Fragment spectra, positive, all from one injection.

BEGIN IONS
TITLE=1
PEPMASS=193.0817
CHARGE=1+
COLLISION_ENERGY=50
48.9726 9
60.0443 100 C2H6NO+ loss of C4H7NO4
94.9808 13
101.1022 9
106.0498 16 C3H8NO3+ loss of C3H5NO2
END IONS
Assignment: Ion formula C6H13N2O5+; adduct and structure open. Class: Carboxylic acids and derivatives. Confidence 0.97. It comes off at 734 s.
Chance of each structure for C6H12N2O5 [M+H]+: 0.37 H-ser-ser-oh, NC(CO)C(=O)NC(CO)C(=O)O | 0.63 something else

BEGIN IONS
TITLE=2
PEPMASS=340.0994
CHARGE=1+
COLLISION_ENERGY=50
55.0542 18 C4H7+
72.0807 100 C4H10N+
151.9836 14 C3H6NO2S2+ loss of C8H16N2O3
219.0810 11
241.0324 16
END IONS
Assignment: Ion C11H22N3O5S2+, likely [M+H]+ of C11H21N3O5S2; structure open. Class: Carboxylic acids and derivatives. Confidence 1.00. It comes off at 739 s.
Chance of each structure for C11H21N3O5S2 [M+H]+: 0.20 CC(C)C(N)C(=O)NC(CSSCC(N)C(=O)O)C(=O)O (in silico) | 0.80 something else

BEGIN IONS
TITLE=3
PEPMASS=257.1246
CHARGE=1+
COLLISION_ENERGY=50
55.0543 9 C4H7+
68.0495 4 C4H6N+ loss of C6H11N3O4
70.0650 55 C4H8N+ loss of C6H9N3O4
72.0807 100 C4H10N+ loss of C6H7N3O4
86.0602 12 C4H8NO+ loss of C6H9N3O3
98.0599 16 C5H8NO+ loss of C5H9N3O3
98.0963 38 C6H12N+ loss of C4H5N3O4
110.0713 51 C5H8N3+ loss of C5H9NO4
116.0708 6 C5H10NO2+ loss of C5H7N3O2
139.9367 3
142.0978 19 C6H12N3O+ loss of C4H5NO3
158.0925 8 C6H12N3O2+ loss of C4H5NO2
END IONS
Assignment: Ion C10H17N4O4+, likely [M+H]+ of C10H16N4O4; structure open. Class: Carboxylic acids and derivatives. Confidence 0.95. It comes off at 740 s.

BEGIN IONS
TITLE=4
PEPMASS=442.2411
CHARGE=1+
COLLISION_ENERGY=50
68.0495 8 C4H6N+
70.0650 100 C4H8N+
86.0602 39 C4H8NO+
93.0225 6
112.0871 6 C5H10N3+
143.0817 13 C6H11N2O2+
166.0764 6
171.0766 12 C7H11N2O3+
183.2369 6
212.1404 8
219.2400 6
255.1449 9 C11H19N4O3+ loss of C7H13N3O3
312.1688 6
425.2171 11
442.2401 38 precursor
END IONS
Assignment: Ion C18H32N7O6+, likely [M+H]+ of C18H31N7O6; structure open. Class: Polypeptides. Confidence 0.97. It comes off at 742 s.
Chance of each structure for C18H31N7O6 [M+H]+: 0.06 N=C(N)NCCCC(NC(=O)C1CCCN1C(=O)C1CC(O)CN1C(=O)CN)C(=O)O (in silico) | 0.04 N=C(N)NCCCC(NC(=O)C1CCCN1C(=O)CNC(=O)C1CC(O)CN1)C(=O)O (in silico) | 0.90 something else

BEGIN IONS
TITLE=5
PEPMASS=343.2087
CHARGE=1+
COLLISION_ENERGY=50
60.0556 9
70.0650 100 C4H8N+
72.0809 7 C4H10N+
84.0809 5 C5H10N+
102.9051 5
114.0660 5 C4H8N3O+
116.0702 5 C5H10NO2+
132.0430 4
141.1020 10 C7H13N2O+
158.0927 5 C6H12N3O2+ loss of C8H15N3O2
175.1190 26 C6H15N4O2+ loss of C8H12N2O2
182.9933 4
326.1816 6 C14H24N5O4+ loss of NH3
343.2091 7 precursor
END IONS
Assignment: Ion C14H27N6O4+, likely [M+H]+ of C14H26N6O4; structure open. Class: Polypeptides. Confidence 0.99. It comes off at 743 s.

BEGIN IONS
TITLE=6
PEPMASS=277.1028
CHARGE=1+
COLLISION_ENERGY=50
56.0494 6 C3H6N+
84.0443 100 C4H6NO+ loss of C6H11NO6
102.0550 15 C4H8NO2+ loss of C6H9NO5
130.0497 17 C5H8NO3+ loss of C5H9NO4
148.0603 13 C5H10NO4+ loss of C5H7NO3
195.0766 2
241.0817 6 C10H13N2O5+ loss of 2 H2O
END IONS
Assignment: Ion C10H17N2O7+, likely [M+H]+ of C10H16N2O7; structure open. Class: Carboxylic acids and derivatives. Confidence 0.93. It comes off at 747 s.
Chance of each structure for C10H16N2O7 [M+H]+: 0.19 Glu-glu, NC(CCC(=O)O)C(=O)NC(CCC(=O)O)C(=O)O | 0.04 .gamma.-Glutamyl-L-glutamic Acid, NC(CCC(=O)NC(CCC(=O)O)C(=O)O)C(=O)O | 0.77 something else

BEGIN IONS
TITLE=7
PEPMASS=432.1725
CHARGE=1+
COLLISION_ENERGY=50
68.0494 14 C4H6N+
70.0652 29 C4H8N+
84.0808 29 C5H10N+
86.0599 100 C4H8NO+
129.1027 21 C6H13N2O+
173.0549 24 C6H9N2O4+
189.0869 85 C7H13N2O4+
252.2294 17
286.1327 13
END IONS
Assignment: Ion C16H26N5O9+, likely [M+H]+ of C16H25N5O9; structure open. Confidence 0.96. It comes off at 751 s.

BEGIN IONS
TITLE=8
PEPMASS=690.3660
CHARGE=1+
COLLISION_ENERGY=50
84.0807 100 C5H10N+
86.0965 77 C5H12N+
129.1025 54 C6H13N2O+
130.0869 29 C6H12NO2+
147.1124 48 C6H15N2O2+
262.1406 48 C11H16N7O+
359.1564 26 C14H23N4O7+
377.1656 29
458.6743 21
476.2300 18 C14H34N7O11+
485.8398 18
END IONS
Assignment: Ion C29H52N7O12+, likely [M+H]+ of C29H51N7O12; structure open. Confidence 0.96. It comes off at 763 s.

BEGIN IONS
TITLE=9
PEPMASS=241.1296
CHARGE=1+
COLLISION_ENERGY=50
70.0653 24 C4H8N+ loss of C6H9N3O3
72.0807 61 C4H10N+ loss of C6H7N3O3
82.0650 29 C5H8N+ loss of C5H9N3O3
84.0442 76 C4H6NO+ loss of C6H11N3O2
86.0965 22 C5H12N+ loss of C5H5N3O3
95.0605 16 C5H7N2+ loss of C5H10N2O3
96.0684 31
109.0759 100 C6H9N2+ loss of C4H8N2O3
126.1026 39 C6H12N3+ loss of C4H5NO3
153.0659 19 C7H9N2O2+ loss of C3H8N2O
158.1539 12
170.0930 43 C7H12N3O2+ loss of C3H5NO
173.0940 16
195.1489 15
241.1285 19 precursor
END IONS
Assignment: Ion C10H17N4O3+, likely [M+H]+ of C10H16N4O3; structure open. Confidence 0.99. It comes off at 763 s.
Chance of each structure for C10H16N4O3 [M+H]+: 0.30 Anserine, Cn1cncc1CC(NC(=O)CCN)C(=O)O | 0.08 CC(NC(=O)C(N)Cc1cncn1C)C(=O)O | 0.05 CC(N)C(=O)NC(Cc1cncn1C)C(=O)O | 0.04 Cn1cnc(CC(N)C(=O)OC(=O)CCN)c1 | 0.53 something else

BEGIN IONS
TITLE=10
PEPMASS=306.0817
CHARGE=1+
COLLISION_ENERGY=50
70.0652 14 C4H8N+
80.0493 19 C5H6N+
82.0650 40 C5H8N+
84.0443 100 C4H6NO+
84.0809 9 C5H10N+
85.0284 78 C4H5O2+
87.9423 7
88.0395 10 C3H6NO2+
108.0441 9 C6H6NO+ loss of C5H10O8
113.0237 9 C5H5O3+ loss of C6H11NO6
122.0605 21 C7H8NO+ loss of C4H8O8
126.0548 52 C6H8NO2+ loss of C5H8O7
130.0495 11 C5H8NO3+ loss of C6H8O6
150.0546 15 C8H8NO2+ loss of C3H8O7
154.0493 49 C7H8NO3+ loss of C4H8O6
164.8044 7
172.0598 56 C7H10NO4+ loss of C4H6O5
182.0444 60 C8H8NO4+ loss of C3H8O5
196.0604 24 C9H10NO4+ loss of C2H6O5
214.0717 13 C9H12NO5+ loss of C2H4O4
218.0654 22 C8H12NO6+ loss of C3H4O3
END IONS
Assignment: Ion C11H16NO9+, likely [M+H]+ of C11H15NO9; structure open. Class: Carboxylic acids and derivatives. Confidence 0.98. It comes off at 771 s.

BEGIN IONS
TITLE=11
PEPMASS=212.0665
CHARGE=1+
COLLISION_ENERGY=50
54.0350 17
58.0651 20
80.0494 28 C5H6N+ loss of C3H4N2O4
95.0607 19 C5H7N2+ loss of C3H3NO4
98.0589 14
105.0449 37 C6H5N2+ loss of C2H5NO4
107.0601 100 C6H7N2+ loss of C2H3NO4
108.0559 31 C5H6N3+ loss of C3H4O4
120.0560 26 C6H6N3+ loss of C2H4O4
122.0712 35 C6H8N3+ loss of C2H2O4
133.0399 38 C7H5N2O+ loss of CH5NO3
134.0045 17
150.0660 54 C7H8N3O+ loss of CH2O3
166.0622 29
168.0751 17
END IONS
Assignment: Ion C8H10N3O4+, likely [M+H]+ of C8H9N3O4; structure open. Confidence 0.86. It comes off at 771 s.
Chance of each structure for C8H9N3O4 [M+H]+: 0.23 O=C(O)C1Cc2[nH]cnc2C(C(=O)O)N1 | 0.03 O=C(O)C1Cc2nc[nH]c2CN1C(=O)O | 0.74 something else

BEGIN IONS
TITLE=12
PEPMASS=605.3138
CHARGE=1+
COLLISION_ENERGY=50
70.0651 53 C4H8N+
72.0808 54 C4H10N+
74.0597 33 C3H8NO+
84.0444 61 C4H6NO+
84.0807 100 C5H10N+
102.0550 41 C4H8NO2+
129.1019 31 C6H13N2O+
130.0847 24
140.0714 39 C7H10NO2+
147.1130 37 C6H15N2O2+
203.1031 51
225.7788 23
231.0979 75
326.9903 19
360.1411 42 C16H24O9+•
END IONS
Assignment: Ion C25H45N6O11+, likely [M+H]+ of C25H44N6O11; structure open. Class: Carboxylic acids and derivatives. Confidence 0.96. It comes off at 772 s.

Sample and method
Species: Escherichia coli
Acquired on: Thermo Orbitrap Exploris 240
Strain: clinical isolate
Material: culture supernatant
Dose: 4x MIC
Time: 4 h
Data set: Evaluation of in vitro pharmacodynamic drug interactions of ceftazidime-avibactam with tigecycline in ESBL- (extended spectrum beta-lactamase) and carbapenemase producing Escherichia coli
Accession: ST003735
